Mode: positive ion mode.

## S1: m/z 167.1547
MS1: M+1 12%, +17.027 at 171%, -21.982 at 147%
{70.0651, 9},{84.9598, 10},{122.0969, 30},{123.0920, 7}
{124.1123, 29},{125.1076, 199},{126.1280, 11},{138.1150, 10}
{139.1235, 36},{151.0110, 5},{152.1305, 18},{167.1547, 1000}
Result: Composition C10H19N2+; not identified further. Estimated probability 1.00. Retention 8.3 min. Energy setting: 30.
Peaks:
  70.0651 C4H8N+ loss of C6H11N
  122.0969 C8H12N+ loss of C2H7N
  124.1123 C8H14N+ loss of C2H5N
  125.1076 C7H13N2+ loss of C3H6
  126.1280 C8H16N+ loss of C2H3N
  139.1235 C8H15N2+ loss of C2H4
  167.1547 precursor

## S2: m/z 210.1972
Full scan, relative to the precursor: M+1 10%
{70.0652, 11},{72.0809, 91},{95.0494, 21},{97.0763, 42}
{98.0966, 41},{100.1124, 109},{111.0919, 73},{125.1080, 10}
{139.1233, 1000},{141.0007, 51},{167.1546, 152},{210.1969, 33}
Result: Composition C12H24N3+; not identified further. Estimated probability 0.98. Retention 8.3 min. Energy setting: 30.
Peaks:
  72.0809 C4H10N+
  97.0763 C5H9N2+
  98.0966 C6H12N+
  100.1124 C6H14N+
  111.0919 C6H11N2+ loss of C6H13N
  139.1233 C8H15N2+ loss of C4H9N
  167.1546 C10H19N2+ loss of C2H5N
  210.1969 precursor

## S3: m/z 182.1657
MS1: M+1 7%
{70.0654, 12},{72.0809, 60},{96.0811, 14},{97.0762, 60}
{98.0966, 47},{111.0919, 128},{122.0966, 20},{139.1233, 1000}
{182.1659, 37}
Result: Ion C10H20N3+, likely [M+H]+ of C10H19N3; structure open. Estimated probability 0.82. Retention 8.3 min. Energy setting: 30.
Peaks:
  72.0809 C4H10N+
  97.0762 C5H9N2+ loss of C5H11N
  98.0966 C6H12N+ loss of C4H8N2
  111.0919 C6H11N2+ loss of C4H9N
  139.1233 C8H15N2+ loss of C2H5N
  182.1659 precursor

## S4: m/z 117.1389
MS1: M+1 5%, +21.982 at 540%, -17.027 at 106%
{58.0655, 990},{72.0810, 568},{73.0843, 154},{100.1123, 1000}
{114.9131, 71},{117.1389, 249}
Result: Ion C6H17N2+, likely [M+H]+ of C6H16N2; structure open. Class: Organonitrogen compounds. Estimated probability 0.98. Retention 8.3 min. Energy setting: 30.
Peaks:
  58.0655 C3H8N+ loss of C3H9N
  72.0810 C4H10N+ loss of C2H7N
  100.1123 C6H14N+ loss of NH3
  117.1389 precursor

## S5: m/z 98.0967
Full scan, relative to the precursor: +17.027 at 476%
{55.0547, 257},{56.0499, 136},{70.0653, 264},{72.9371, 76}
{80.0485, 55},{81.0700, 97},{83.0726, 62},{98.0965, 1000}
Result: Composition C6H12N+; not identified further. Estimated probability 1.00. Retention 8.3 min. Energy setting: 30.
Peaks:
  55.0547 C4H7+ loss of C2H5N
  56.0499 C3H6N+ loss of C3H6
  70.0653 C4H8N+ loss of C2H4
  81.0700 C6H9+ loss of NH3
  98.0965 precursor

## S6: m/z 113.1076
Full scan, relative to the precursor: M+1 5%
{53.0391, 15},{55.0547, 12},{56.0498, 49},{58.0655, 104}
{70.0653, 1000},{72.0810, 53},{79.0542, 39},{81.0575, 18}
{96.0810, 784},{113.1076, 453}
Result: Composition C6H13N2+; not identified further. Estimated probability 1.00. Retention 8.3 min. Energy setting: 30.
Peaks:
  56.0498 C3H6N+ loss of C3H7N
  58.0655 C3H8N+ loss of C3H5N
  70.0653 C4H8N+ loss of C2H5N
  72.0810 C4H10N+ loss of C2H3N
  96.0810 C6H10N+ loss of NH3
  113.1076 precursor

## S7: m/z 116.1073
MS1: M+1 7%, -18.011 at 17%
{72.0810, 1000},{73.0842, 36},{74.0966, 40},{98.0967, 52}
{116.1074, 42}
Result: Composition C6H14NO+; not identified further. Estimated probability 1.00. Retention 8.3 min. Energy setting: 30.
Peaks:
  72.0810 C4H10N+ loss of C2H4O
  98.0967 C6H12N+ loss of H2O
  116.1074 precursor

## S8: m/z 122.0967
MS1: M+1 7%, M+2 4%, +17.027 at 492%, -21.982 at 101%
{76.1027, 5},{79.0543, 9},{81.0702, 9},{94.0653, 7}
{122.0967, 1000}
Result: Composition C8H12N+; not identified further. Estimated probability 0.99. Retention 8.3 min. Energy setting: 30.
Peaks:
  79.0543 C6H7+ loss of C2H5N
  81.0702 C6H9+ loss of C2H3N
  94.0653 C6H8N+ loss of C2H4
  122.0967 precursor

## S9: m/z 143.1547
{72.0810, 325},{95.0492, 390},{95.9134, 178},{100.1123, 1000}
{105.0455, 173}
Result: Composition C8H19N2+; not identified further. Estimated probability 0.99. Retention 8.3 min. Energy setting: 30.
Peaks:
  72.0810 C4H10N+ loss of C4H9N
  100.1123 C6H14N+ loss of C2H5N

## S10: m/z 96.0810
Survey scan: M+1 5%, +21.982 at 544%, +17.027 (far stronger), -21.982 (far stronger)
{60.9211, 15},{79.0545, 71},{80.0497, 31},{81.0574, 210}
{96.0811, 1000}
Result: Ion C6H10N+, likely [M+H]+ of C6H9N; structure open. Estimated probability 0.94. Retention 8.3 min. Energy setting: 30.
Peaks:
  79.0545 C6H7+ loss of NH3
  80.0497 C5H6N+ loss of CH4
  96.0811 precursor
Structure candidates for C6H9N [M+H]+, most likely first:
  2,5-Dimethyl-1H-pyrrole, Cc1ccc(C)[nH]1 (47%)
  2,4-dimethyl-1H-pyrrole, Cc1c[nH]c(C)c1 (6%)
  2,3-dimethyl-1H-pyrrole, Cc1cc[nH]c1C (5%)
  3,4-dimethyl-1H-pyrrole, Cc1c[nH]cc1C (3%)
  not listed (39%)

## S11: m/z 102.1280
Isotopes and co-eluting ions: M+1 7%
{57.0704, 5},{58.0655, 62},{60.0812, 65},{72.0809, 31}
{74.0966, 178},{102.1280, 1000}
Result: Composition C6H16N+; not identified further. Class: Organonitrogen compounds. Estimated probability 1.00. Retention 8.3 min. Energy setting: 30.
Peaks:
  58.0655 C3H8N+ loss of C3H8
  60.0812 C3H10N+ loss of C3H6
  72.0809 C4H10N+ loss of C2H6
  74.0966 C4H12N+ loss of C2H4
  102.1280 precursor

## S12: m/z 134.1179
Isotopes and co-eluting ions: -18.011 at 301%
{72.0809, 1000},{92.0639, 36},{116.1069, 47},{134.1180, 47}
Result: Ion C6H16NO2+, likely [M+H]+ of C6H15NO2; structure open. Estimated probability 0.93. Retention 8.3 min. Energy setting: 30.
Peaks:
  72.0809 C4H10N+ loss of C2H6O2
  116.1069 C6H14NO+ loss of H2O
  134.1180 precursor

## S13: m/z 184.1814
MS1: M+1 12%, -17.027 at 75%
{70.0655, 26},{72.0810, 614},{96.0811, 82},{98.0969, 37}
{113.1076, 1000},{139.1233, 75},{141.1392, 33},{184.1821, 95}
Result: Composition C10H22N3+; not identified further. Estimated probability 1.00. Retention 8.3 min. Energy setting: 30.
Peaks:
  72.0810 C4H10N+
  96.0811 C6H10N+ loss of C4H12N2
  113.1076 C6H13N2+ loss of C4H9N
  139.1233 C8H15N2+ loss of C2H7N
  184.1821 precursor

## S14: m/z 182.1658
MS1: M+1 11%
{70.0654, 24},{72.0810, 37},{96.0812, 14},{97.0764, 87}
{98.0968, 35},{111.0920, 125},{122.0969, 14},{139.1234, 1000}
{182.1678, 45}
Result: Ion C10H20N3+, likely [M+H]+ of C10H19N3; structure open. Estimated probability 0.82. Retention 8.3 min. Energy setting: 30.
Peaks:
  97.0764 C5H9N2+ loss of C5H11N
  111.0920 C6H11N2+ loss of C4H9N
  139.1234 C8H15N2+ loss of C2H5N

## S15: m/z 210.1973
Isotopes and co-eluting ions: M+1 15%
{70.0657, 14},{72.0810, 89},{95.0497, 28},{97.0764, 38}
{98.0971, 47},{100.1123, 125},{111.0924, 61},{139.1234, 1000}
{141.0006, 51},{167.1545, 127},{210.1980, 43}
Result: Composition C12H24N3+; not identified further. Estimated probability 0.98. Retention 8.3 min. Energy setting: 30.
Peaks:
  72.0810 C4H10N+
  98.0971 C6H12N+
  100.1123 C6H14N+
  111.0924 C6H11N2+ loss of C6H13N
  139.1234 C8H15N2+ loss of C4H9N
  167.1545 C10H19N2+ loss of C2H5N
  210.1980 precursor

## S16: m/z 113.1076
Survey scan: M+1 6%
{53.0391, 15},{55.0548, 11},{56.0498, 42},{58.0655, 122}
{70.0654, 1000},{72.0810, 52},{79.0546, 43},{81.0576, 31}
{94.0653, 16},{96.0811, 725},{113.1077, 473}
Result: Composition C6H13N2+; not identified further. Estimated probability 1.00. Retention 8.3 min. Energy setting: 30.
Peaks:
  56.0498 C3H6N+ loss of C3H7N
  58.0655 C3H8N+ loss of C3H5N
  70.0654 C4H8N+ loss of C2H5N
  72.0810 C4H10N+ loss of C2H3N
  96.0811 C6H10N+ loss of NH3
  113.1077 precursor

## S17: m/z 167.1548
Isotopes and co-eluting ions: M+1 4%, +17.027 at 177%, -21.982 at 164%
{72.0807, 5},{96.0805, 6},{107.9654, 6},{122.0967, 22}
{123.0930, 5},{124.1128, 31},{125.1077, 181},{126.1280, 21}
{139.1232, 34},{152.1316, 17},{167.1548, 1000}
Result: Composition C10H19N2+; not identified further. Estimated probability 1.00. Retention 8.3 min. Energy setting: 30.
Peaks:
  122.0967 C8H12N+ loss of C2H7N
  124.1128 C8H14N+ loss of C2H5N
  125.1077 C7H13N2+ loss of C3H6
  126.1280 C8H16N+ loss of C2H3N
  139.1232 C8H15N2+ loss of C2H4
  167.1548 precursor

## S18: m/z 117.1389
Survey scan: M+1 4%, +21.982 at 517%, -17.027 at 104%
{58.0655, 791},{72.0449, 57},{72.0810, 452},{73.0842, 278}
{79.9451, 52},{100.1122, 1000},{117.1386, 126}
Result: Ion C6H17N2+, likely [M+H]+ of C6H16N2; structure open. Class: Organonitrogen compounds. Estimated probability 0.98. Retention 8.3 min. Energy setting: 30.
Peaks:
  58.0655 C3H8N+ loss of C3H9N
  72.0810 C4H10N+ loss of C2H7N
  100.1122 C6H14N+ loss of NH3
  117.1386 precursor

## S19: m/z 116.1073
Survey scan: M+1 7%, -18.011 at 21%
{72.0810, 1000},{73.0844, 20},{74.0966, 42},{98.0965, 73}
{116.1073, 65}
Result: Composition C6H14NO+; not identified further. Estimated probability 1.00. Retention 8.4 min. Energy setting: 30.
Peaks:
  72.0810 C4H10N+ loss of C2H4O
  74.0966 C4H12N+ loss of C2H2O
  98.0965 C6H12N+ loss of H2O
  116.1073 precursor

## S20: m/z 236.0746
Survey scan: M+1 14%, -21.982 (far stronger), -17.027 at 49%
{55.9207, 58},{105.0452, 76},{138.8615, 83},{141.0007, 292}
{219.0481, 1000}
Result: [M+NH4]+ of C12H10O2S: Diphenylsulfone, O=S(=O)(c1ccccc1)c1ccccc1, or an isomer much like it. Estimated probability 0.95. Retention 8.4 min. Energy setting: 30.
Peaks:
  141.0007 C6H5O2S+ loss of C6H9N
  219.0481 C12H11O2S+ loss of NH3
Structure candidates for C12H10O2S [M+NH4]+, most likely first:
  Diphenylsulfone, O=S(=O)(c1ccccc1)c1ccccc1 (48%)
  not listed (52%)

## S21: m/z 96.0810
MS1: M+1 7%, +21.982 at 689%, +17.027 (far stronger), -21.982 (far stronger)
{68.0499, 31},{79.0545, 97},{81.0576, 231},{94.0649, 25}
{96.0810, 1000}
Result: Ion C6H10N+, likely [M+H]+ of C6H9N; structure open. Estimated probability 0.94. Retention 8.4 min. Energy setting: 30.
Peaks:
  68.0499 C4H6N+ loss of C2H4
  79.0545 C6H7+ loss of NH3
  96.0810 precursor
Structure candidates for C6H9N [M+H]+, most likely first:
  2,5-Dimethyl-1H-pyrrole, Cc1ccc(C)[nH]1 (47%)
  2,4-dimethyl-1H-pyrrole, Cc1c[nH]c(C)c1 (6%)
  2,3-dimethyl-1H-pyrrole, Cc1cc[nH]c1C (5%)
  3,4-dimethyl-1H-pyrrole, Cc1c[nH]cc1C (3%)
  not listed (39%)

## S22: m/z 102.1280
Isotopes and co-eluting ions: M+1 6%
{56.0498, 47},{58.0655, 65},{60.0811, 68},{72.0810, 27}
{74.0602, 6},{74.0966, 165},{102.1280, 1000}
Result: Composition C6H16N+; not identified further. Class: Organonitrogen compounds. Estimated probability 1.00. Retention 8.4 min. Energy setting: 30.
Peaks:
  58.0655 C3H8N+ loss of C3H8
  60.0811 C3H10N+ loss of C3H6
  72.0810 C4H10N+ loss of C2H6
  74.0966 C4H12N+ loss of C2H4
  102.1280 precursor

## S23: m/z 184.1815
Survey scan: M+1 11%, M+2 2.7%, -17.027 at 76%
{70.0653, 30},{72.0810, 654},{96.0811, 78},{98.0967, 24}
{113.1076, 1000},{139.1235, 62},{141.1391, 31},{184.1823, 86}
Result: Composition C10H22N3+; not identified further. Estimated probability 1.00. Retention 8.4 min. Energy setting: 30.
Peaks:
  72.0810 C4H10N+
  96.0811 C6H10N+ loss of C4H12N2
  113.1076 C6H13N2+ loss of C4H9N
  139.1235 C8H15N2+ loss of C2H7N
  184.1823 precursor

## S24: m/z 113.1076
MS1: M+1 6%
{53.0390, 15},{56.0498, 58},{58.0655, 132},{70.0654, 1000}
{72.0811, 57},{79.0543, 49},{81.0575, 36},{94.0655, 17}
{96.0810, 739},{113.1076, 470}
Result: Composition C6H13N2+; not identified further. Estimated probability 1.00. Retention 8.4 min. Energy setting: 30.
Peaks:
  56.0498 C3H6N+ loss of C3H7N
  58.0655 C3H8N+ loss of C3H5N
  70.0654 C4H8N+ loss of C2H5N
  72.0811 C4H10N+ loss of C2H3N
  96.0810 C6H10N+ loss of NH3
  113.1076 precursor

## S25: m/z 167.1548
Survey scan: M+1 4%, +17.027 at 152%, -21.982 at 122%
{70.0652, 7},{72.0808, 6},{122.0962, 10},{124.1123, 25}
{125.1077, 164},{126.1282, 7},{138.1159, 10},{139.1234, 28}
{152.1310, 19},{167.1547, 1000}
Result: Composition C10H19N2+; not identified further. Estimated probability 1.00. Retention 8.4 min. Energy setting: 30.
Peaks:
  70.0652 C4H8N+ loss of C6H11N
  122.0962 C8H12N+ loss of C2H7N
  124.1123 C8H14N+ loss of C2H5N
  125.1077 C7H13N2+ loss of C3H6
  126.1282 C8H16N+ loss of C2H3N
  139.1234 C8H15N2+ loss of C2H4
  167.1547 precursor

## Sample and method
Organism: Homo sapiens
Acquired on: Thermo Q Exactive Plus Orbitrap
Time: time point 19
Material: jejunum lumen supernatant
Method: HILIC, positive mode
This injection: factor: Time point 19
Data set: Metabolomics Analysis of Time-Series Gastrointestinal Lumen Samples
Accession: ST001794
